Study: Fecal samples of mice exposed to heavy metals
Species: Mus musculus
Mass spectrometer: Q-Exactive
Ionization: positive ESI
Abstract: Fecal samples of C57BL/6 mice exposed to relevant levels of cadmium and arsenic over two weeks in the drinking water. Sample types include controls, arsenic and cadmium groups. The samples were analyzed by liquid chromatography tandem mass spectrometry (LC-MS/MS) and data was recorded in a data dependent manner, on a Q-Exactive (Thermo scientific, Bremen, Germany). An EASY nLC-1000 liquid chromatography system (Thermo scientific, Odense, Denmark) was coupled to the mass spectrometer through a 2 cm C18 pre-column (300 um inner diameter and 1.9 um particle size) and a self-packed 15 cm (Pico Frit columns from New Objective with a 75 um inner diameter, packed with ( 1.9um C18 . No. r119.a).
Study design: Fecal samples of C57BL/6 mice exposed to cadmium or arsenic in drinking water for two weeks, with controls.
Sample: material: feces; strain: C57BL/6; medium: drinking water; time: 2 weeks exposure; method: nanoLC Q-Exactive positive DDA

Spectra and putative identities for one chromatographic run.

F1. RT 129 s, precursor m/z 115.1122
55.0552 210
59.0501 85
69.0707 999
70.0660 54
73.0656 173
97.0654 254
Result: C7H15O+; most likely C7H14O as [M+H]+. No structure assigned. Estimated probability 0.94.
Annotated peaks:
- 55.0552 C4H7+ loss of C3H8O
- 59.0501 C3H7O+ loss of C4H8
- 69.0707 C5H9+ loss of C2H6O
- 73.0656 C4H9O+ loss of C3H6

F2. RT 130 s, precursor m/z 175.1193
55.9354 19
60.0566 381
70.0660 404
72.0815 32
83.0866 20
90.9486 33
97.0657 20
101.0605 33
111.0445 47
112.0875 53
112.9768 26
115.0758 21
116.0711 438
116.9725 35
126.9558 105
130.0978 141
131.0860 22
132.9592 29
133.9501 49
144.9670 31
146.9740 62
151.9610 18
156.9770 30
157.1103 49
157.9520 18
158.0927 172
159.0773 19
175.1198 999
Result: Formula C6H14N4O2, ion [M+H]+. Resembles Arginine (N=C(N)NCCCC(N)C(=O)O) but not peak for peak; possibly an isomer.
Annotated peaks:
- 70.0660 C4H8N+ loss of C2H7N3O2
- 72.0815 C4H10N+ loss of C2H5N3O2
- 112.0875 C5H10N3+ loss of CH5NO2
- 116.0711 C5H10NO2+ loss of CH5N3
- 130.0978 C5H12N3O+ loss of CH3NO
- 158.0927 C6H12N3O2+ loss of NH3
- 175.1198 precursor

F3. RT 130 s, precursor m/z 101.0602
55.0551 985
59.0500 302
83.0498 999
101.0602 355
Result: Composition C5H9O2+; not identified further. Likely class: Lactones. Estimated probability 1.00.
Annotated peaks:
- 55.0551 C4H7+ loss of CH2O2
- 59.0500 C3H7O+ loss of C2H2O
- 83.0498 C5H7O+ loss of H2O
- 101.0602 precursor

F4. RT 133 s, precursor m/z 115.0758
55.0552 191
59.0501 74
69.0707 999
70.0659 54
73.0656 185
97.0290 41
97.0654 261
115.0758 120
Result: C6H11O2+; most likely C6H10O2 as [M+H]+. No structure assigned. Estimated probability 0.99.
Annotated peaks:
- 55.0552 C4H7+ loss of C2H4O2
- 59.0501 C3H7O+ loss of C3H4O
- 69.0707 C5H9+ loss of CH2O2
- 73.0656 C4H9O+ loss of C2H2O
- 97.0654 C6H9O+ loss of H2O
- 115.0758 precursor

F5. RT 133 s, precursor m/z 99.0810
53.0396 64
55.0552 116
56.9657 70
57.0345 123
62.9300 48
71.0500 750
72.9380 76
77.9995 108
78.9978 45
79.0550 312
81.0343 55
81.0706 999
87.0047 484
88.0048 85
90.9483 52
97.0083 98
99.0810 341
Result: Composition C6H11O+; not identified further. Estimated probability 0.92.
Annotated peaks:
- 53.0396 C4H5+ loss of C2H6O
- 55.0552 C4H7+ loss of C2H4O
- 57.0345 C3H5O+ loss of C3H6
- 71.0500 C4H7O+ loss of C2H4
- 81.0706 C6H9+ loss of H2O
- 99.0810 precursor

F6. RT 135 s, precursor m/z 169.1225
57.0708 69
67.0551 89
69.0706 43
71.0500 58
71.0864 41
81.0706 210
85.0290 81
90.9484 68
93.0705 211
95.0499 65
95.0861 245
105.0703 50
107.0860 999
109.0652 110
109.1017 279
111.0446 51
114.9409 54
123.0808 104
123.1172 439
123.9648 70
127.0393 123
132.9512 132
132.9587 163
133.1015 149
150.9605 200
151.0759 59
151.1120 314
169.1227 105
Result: C10H17O2+; most likely C10H16O2 as [M+H]+. No structure assigned. Estimated probability 0.98.
Annotated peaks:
- 57.0708 C4H9+ loss of C6H8O2
- 67.0551 C5H7+ loss of C5H10O2
- 69.0706 C5H9+ loss of C5H8O2
- 71.0500 C4H7O+ loss of C6H10O
- 71.0864 C5H11+ loss of C5H6O2
- 81.0706 C6H9+ loss of C4H8O2
- 85.0290 C4H5O2+ loss of C6H12
- 93.0705 C7H9+ loss of C3H8O2
- 95.0499 C6H7O+ loss of C4H10O
- 95.0861 C7H11+ loss of C3H6O2
- 105.0703 C8H9+ loss of C2H8O2
- 107.0860 C8H11+ loss of C2H6O2
- 109.0652 C7H9O+ loss of C3H8O
- 109.1017 C8H13+ loss of C2H4O2
- 111.0446 C6H7O2+ loss of C4H10
- 123.0808 C8H11O+ loss of C2H6O
- 123.1172 C9H15+ loss of CH2O2
- 133.1015 C10H13+ loss of 2 H2O
- 151.1120 C10H15O+ loss of H2O
- 169.1227 precursor

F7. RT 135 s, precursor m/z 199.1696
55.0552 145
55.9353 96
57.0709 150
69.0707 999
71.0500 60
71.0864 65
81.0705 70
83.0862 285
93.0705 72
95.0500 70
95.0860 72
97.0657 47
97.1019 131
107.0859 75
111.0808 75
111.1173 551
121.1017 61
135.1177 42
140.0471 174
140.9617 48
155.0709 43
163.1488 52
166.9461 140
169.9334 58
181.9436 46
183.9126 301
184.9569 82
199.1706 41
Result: C12H23O2+; most likely C12H22O2 as [M+H]+. No structure assigned. Estimated probability 0.94.
Annotated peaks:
- 55.0552 C4H7+ loss of C8H16O2
- 57.0709 C4H9+ loss of C8H14O2
- 69.0707 C5H9+ loss of C7H14O2
- 71.0500 C4H7O+ loss of C8H16O
- 71.0864 C5H11+ loss of C7H12O2
- 81.0705 C6H9+ loss of C6H14O2
- 83.0862 C6H11+ loss of C6H12O2
- 93.0705 C7H9+ loss of C5H14O2
- 95.0500 C6H7O+ loss of C6H16O
- 95.0860 C7H11+ loss of C5H12O2
- 97.0657 C6H9O+ loss of C6H14O
- 97.1019 C7H13+ loss of C5H10O2
- 107.0859 C8H11+ loss of C4H12O2
- 111.0808 C7H11O+ loss of C5H12O
- 111.1173 C8H15+ loss of C4H8O2
- 121.1017 C9H13+ loss of C3H10O2
- 135.1177 C10H15+ loss of C2H8O2
- 163.1488 C12H19+ loss of 2 H2O
- 199.1706 precursor

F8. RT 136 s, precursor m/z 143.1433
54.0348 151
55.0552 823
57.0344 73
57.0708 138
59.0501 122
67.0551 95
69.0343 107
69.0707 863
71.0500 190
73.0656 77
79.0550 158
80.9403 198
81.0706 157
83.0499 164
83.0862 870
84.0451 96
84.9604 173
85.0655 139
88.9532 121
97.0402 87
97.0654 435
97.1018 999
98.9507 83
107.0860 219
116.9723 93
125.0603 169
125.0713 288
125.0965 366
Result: C9H19O+; most likely C9H18O as [M+H]+. No structure assigned. Estimated probability 0.99.
Annotated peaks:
- 55.0552 C4H7+ loss of C5H12O
- 57.0344 C3H5O+ loss of C6H14
- 57.0708 C4H9+ loss of C5H10O
- 59.0501 C3H7O+ loss of C6H12
- 67.0551 C5H7+ loss of C4H12O
- 69.0707 C5H9+ loss of C4H10O
- 71.0500 C4H7O+ loss of C5H12
- 73.0656 C4H9O+ loss of C5H10
- 81.0706 C6H9+ loss of C3H10O
- 83.0862 C6H11+ loss of C3H8O
- 85.0655 C5H9O+ loss of C4H10
- 97.1018 C7H13+ loss of C2H6O

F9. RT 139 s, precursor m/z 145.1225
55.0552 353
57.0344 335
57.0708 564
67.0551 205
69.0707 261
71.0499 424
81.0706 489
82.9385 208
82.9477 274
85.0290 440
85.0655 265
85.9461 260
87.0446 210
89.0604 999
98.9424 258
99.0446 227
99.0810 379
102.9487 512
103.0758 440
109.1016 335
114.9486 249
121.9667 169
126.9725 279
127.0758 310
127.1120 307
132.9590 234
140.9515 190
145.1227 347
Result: Composition C8H17O2+; not identified further. Estimated probability 1.00.
Annotated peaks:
- 55.0552 C4H7+ loss of C4H10O2
- 57.0344 C3H5O+ loss of C5H12O
- 57.0708 C4H9+ loss of C4H8O2
- 67.0551 C5H7+ loss of C3H10O2
- 69.0707 C5H9+ loss of C3H8O2
- 71.0499 C4H7O+ loss of C4H10O
- 81.0706 C6H9+ loss of C2H8O2
- 85.0655 C5H9O+ loss of C3H8O
- 87.0446 C4H7O2+ loss of C4H10
- 99.0810 C6H11O+ loss of C2H6O
- 103.0758 C5H11O2+ loss of C3H6
- 109.1016 C8H13+ loss of 2 H2O
- 127.1120 C8H15O+ loss of H2O
- 145.1227 precursor

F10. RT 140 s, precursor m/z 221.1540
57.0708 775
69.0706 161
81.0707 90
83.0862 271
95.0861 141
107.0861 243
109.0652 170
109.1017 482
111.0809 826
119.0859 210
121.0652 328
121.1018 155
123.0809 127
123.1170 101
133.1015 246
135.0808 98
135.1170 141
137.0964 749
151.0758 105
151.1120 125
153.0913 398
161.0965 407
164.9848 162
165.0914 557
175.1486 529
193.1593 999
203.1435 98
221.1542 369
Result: Composition C14H21O2+; not identified further. Estimated probability 1.00.
Annotated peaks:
- 57.0708 C4H9+ loss of C10H12O2
- 69.0706 C5H9+ loss of C9H12O2
- 81.0707 C6H9+ loss of C8H12O2
- 83.0862 C6H11+ loss of C8H10O2
- 95.0861 C7H11+ loss of C7H10O2
- 107.0861 C8H11+ loss of C6H10O2
- 109.0652 C7H9O+ loss of C7H12O
- 109.1017 C8H13+ loss of C6H8O2
- 111.0809 C7H11O+ loss of C7H10O
- 119.0859 C9H11+ loss of C5H10O2
- 121.0652 C8H9O+ loss of C6H12O
- 121.1018 C9H13+ loss of C5H8O2
- 123.0809 C8H11O+ loss of C6H10O
- 123.1170 C9H15+ loss of C5H6O2
- 133.1015 C10H13+ loss of C4H8O2
- 135.0808 C9H11O+ loss of C5H10O
- 135.1170 C10H15+ loss of C4H6O2
- 137.0964 C9H13O+ loss of C5H8O
- 151.0758 C9H11O2+ loss of C5H10
- 151.1120 C10H15O+ loss of C4H6O
- 153.0913 C9H13O2+ loss of C5H8
- 161.0965 C11H13O+ loss of C3H8O
- 165.0914 C10H13O2+ loss of C4H8
- 175.1486 C13H19+ loss of CH2O2
- 193.1593 C13H21O+ loss of CO
- 203.1435 C14H19O+ loss of H2O
- 221.1542 precursor

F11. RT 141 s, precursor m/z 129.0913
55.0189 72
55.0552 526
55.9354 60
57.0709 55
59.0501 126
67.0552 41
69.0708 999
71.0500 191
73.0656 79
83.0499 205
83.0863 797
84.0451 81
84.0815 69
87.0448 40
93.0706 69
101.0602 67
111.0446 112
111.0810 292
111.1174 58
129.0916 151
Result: C7H13O2+; most likely C7H12O2 as [M+H]+. No structure assigned. Estimated probability 0.90.
Annotated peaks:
- 55.0189 C3H3O+ loss of C4H10O
- 55.0552 C4H7+ loss of C3H6O2
- 57.0709 C4H9+ loss of C3H4O2
- 59.0501 C3H7O+ loss of C4H6O
- 67.0552 C5H7+ loss of C2H6O2
- 69.0708 C5H9+ loss of C2H4O2
- 71.0500 C4H7O+ loss of C3H6O
- 73.0656 C4H9O+ loss of C3H4O
- 83.0499 C5H7O+ loss of C2H6O
- 83.0863 C6H11+ loss of CH2O2
- 87.0448 C4H7O2+ loss of C3H6
- 93.0706 C7H9+ loss of 2 H2O
- 101.0602 C5H9O2+ loss of C2H4
- 111.0810 C7H11O+ loss of H2O
- 129.0916 precursor

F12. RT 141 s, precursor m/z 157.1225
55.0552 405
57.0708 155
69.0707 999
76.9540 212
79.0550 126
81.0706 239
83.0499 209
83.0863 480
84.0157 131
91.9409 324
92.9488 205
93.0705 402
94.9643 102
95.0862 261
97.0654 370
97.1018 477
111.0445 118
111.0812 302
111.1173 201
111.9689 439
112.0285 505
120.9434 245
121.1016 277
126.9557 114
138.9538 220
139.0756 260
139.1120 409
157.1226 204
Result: C9H17O2+; most likely C9H16O2 as [M+H]+. No structure assigned. Estimated probability 0.99.
Structure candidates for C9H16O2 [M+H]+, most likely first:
- Hept-trans-2-en-1-yl acetate, CCCCC=CCOC(C)=O, p=0.06
- hex-2-en-1-yl propanoate, CCCC=CCOC(=O)CC, p=0.05
- Delta-nonalactone, CCCCC1CCCC(=O)O1, p=0.05
- Allyl hexanoate, C=CCOC(=O)CCCCC, p=0.03
- not listed, p=0.81
Annotated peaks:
- 55.0552 C4H7+ loss of C5H10O2
- 57.0708 C4H9+ loss of C5H8O2
- 69.0707 C5H9+ loss of C4H8O2
- 79.0550 C6H7+ loss of C3H10O2
- 81.0706 C6H9+ loss of C3H8O2
- 83.0499 C5H7O+ loss of C4H10O
- 83.0863 C6H11+ loss of C3H6O2
- 93.0705 C7H9+ loss of C2H8O2
- 95.0862 C7H11+ loss of C2H6O2
- 97.0654 C6H9O+ loss of C3H8O
- 97.1018 C7H13+ loss of C2H4O2
- 111.0812 C7H11O+ loss of C2H6O
- 111.1173 C8H15+ loss of CH2O2
- 121.1016 C9H13+ loss of 2 H2O
- 139.1120 C9H15O+ loss of H2O
- 157.1226 precursor

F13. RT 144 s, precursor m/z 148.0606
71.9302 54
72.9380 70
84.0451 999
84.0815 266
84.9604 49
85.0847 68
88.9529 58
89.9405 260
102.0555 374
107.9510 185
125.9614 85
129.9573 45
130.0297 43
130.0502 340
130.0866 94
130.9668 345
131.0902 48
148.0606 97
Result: [M+H]+ of C5H9NO4: glutamic acid, NC(CCC(=O)O)C(=O)O. Estimated probability 0.94.
Structure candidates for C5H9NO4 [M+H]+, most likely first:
- glutamic acid, NC(CCC(=O)O)C(=O)O, p=0.94
- not listed, p=0.06
Annotated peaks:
- 84.0451 C4H6NO+ loss of CH2O2 + H2O
- 102.0555 C4H8NO2+ loss of CH2O2
- 130.0502 C5H8NO3+ loss of H2O
- 148.0606 precursor

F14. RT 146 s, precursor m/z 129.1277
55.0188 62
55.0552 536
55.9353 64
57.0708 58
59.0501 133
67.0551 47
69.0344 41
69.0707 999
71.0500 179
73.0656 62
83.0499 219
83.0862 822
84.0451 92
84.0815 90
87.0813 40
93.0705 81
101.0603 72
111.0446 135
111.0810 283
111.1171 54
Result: C8H17O+; most likely C8H16O as [M+H]+. No structure assigned. Estimated probability 0.96.
Structure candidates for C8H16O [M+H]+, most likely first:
- 1-Octen-3-ol, C=CC(O)CCCCC, p=0.11
- 3,4-dimethylhexanal, CCC(C)C(C)CC=O, p=0.03
- not listed, p=0.86
Annotated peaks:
- 55.0552 C4H7+ loss of C4H10O
- 57.0708 C4H9+ loss of C4H8O
- 59.0501 C3H7O+ loss of C5H10
- 67.0551 C5H7+ loss of C3H10O
- 69.0707 C5H9+ loss of C3H8O
- 71.0500 C4H7O+ loss of C4H10
- 73.0656 C4H9O+ loss of C4H8
- 83.0862 C6H11+ loss of C2H6O
- 87.0813 C5H11O+ loss of C3H6
- 111.1171 C8H15+ loss of H2O

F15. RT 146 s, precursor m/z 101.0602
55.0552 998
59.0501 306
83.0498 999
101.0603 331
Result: Composition C5H9O2+; not identified further. May be an in-source fragment. Estimated probability 1.00.
Annotated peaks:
- 55.0552 C4H7+ loss of CH2O2
- 59.0501 C3H7O+ loss of C2H2O
- 83.0498 C5H7O+ loss of H2O
- 101.0603 precursor

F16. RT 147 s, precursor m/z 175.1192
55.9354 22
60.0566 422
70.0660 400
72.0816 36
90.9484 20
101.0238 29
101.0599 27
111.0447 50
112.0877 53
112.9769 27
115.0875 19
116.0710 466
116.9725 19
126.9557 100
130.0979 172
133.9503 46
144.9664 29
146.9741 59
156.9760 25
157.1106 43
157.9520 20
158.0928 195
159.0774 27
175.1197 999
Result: Level 3: C6H14N4O2 | [M+H]+ | Arginine or isomer | N(CCCC(N)C(=O)O)C(=N)N.
Annotated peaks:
- 70.0660 C4H8N+ loss of C2H7N3O2
- 72.0816 C4H10N+ loss of C2H5N3O2
- 112.0877 C5H10N3+ loss of CH5NO2
- 115.0875 C5H11N2O+ loss of CH4N2O
- 116.0710 C5H10NO2+ loss of CH5N3
- 130.0979 C5H12N3O+ loss of CH3NO
- 158.0928 C6H12N3O2+ loss of NH3
- 175.1197 precursor

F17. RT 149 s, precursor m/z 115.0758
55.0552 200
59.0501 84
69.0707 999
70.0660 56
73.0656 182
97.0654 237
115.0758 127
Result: C6H11O2+; most likely C6H10O2 as [M+H]+. No structure assigned. Estimated probability 0.99.
Annotated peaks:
- 55.0552 C4H7+ loss of C2H4O2
- 59.0501 C3H7O+ loss of C3H4O
- 69.0707 C5H9+ loss of CH2O2
- 73.0656 C4H9O+ loss of C2H2O
- 97.0654 C6H9O+ loss of H2O
- 115.0758 precursor

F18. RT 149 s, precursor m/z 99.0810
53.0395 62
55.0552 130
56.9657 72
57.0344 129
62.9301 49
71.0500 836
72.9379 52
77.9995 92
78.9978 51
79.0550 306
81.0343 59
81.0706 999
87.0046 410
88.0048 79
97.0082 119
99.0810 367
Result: Composition C6H11O+; not identified further. Estimated probability 0.92.
Annotated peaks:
- 53.0395 C4H5+ loss of C2H6O
- 55.0552 C4H7+ loss of C2H4O
- 57.0344 C3H5O+ loss of C3H6
- 71.0500 C4H7O+ loss of C2H4
- 81.0706 C6H9+ loss of H2O
- 99.0810 precursor

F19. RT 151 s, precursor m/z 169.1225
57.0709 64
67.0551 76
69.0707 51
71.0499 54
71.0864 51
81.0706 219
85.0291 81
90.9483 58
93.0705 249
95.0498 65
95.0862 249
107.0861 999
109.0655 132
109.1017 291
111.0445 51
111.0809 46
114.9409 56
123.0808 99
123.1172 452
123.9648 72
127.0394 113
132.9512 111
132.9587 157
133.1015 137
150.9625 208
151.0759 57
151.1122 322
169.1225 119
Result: C10H17O2+; most likely C10H16O2 as [M+H]+. No structure assigned. Estimated probability 0.98.
Annotated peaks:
- 57.0709 C4H9+ loss of C6H8O2
- 67.0551 C5H7+ loss of C5H10O2
- 69.0707 C5H9+ loss of C5H8O2
- 71.0499 C4H7O+ loss of C6H10O
- 71.0864 C5H11+ loss of C5H6O2
- 81.0706 C6H9+ loss of C4H8O2
- 85.0291 C4H5O2+ loss of C6H12
- 93.0705 C7H9+ loss of C3H8O2
- 95.0498 C6H7O+ loss of C4H10O
- 95.0862 C7H11+ loss of C3H6O2
- 107.0861 C8H11+ loss of C2H6O2
- 109.0655 C7H9O+ loss of C3H8O
- 109.1017 C8H13+ loss of C2H4O2
- 111.0445 C6H7O2+ loss of C4H10
- 111.0809 C7H11O+ loss of C3H6O
- 123.0808 C8H11O+ loss of C2H6O
- 123.1172 C9H15+ loss of CH2O2
- 133.1015 C10H13+ loss of 2 H2O
- 151.1122 C10H15O+ loss of H2O
- 169.1225 precursor

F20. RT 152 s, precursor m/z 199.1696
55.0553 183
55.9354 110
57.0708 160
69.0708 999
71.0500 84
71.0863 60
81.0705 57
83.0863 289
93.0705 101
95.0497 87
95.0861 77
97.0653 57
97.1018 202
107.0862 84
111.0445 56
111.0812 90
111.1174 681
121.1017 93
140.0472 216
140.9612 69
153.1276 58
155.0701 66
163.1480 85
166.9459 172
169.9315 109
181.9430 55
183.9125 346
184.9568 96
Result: C12H23O2+; most likely C12H22O2 as [M+H]+. No structure assigned. Estimated probability 0.94.
Annotated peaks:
- 55.0553 C4H7+ loss of C8H16O2
- 57.0708 C4H9+ loss of C8H14O2
- 69.0708 C5H9+ loss of C7H14O2
- 71.0500 C4H7O+ loss of C8H16O
- 71.0863 C5H11+ loss of C7H12O2
- 81.0705 C6H9+ loss of C6H14O2
- 83.0863 C6H11+ loss of C6H12O2
- 93.0705 C7H9+ loss of C5H14O2
- 95.0497 C6H7O+ loss of C6H16O
- 95.0861 C7H11+ loss of C5H12O2
- 97.0653 C6H9O+ loss of C6H14O
- 97.1018 C7H13+ loss of C5H10O2
- 107.0862 C8H11+ loss of C4H12O2
- 111.0812 C7H11O+ loss of C5H12O
- 111.1174 C8H15+ loss of C4H8O2
- 121.1017 C9H13+ loss of C3H10O2
- 153.1276 C10H17O+ loss of C2H6O
- 163.1480 C12H19+ loss of 2 H2O
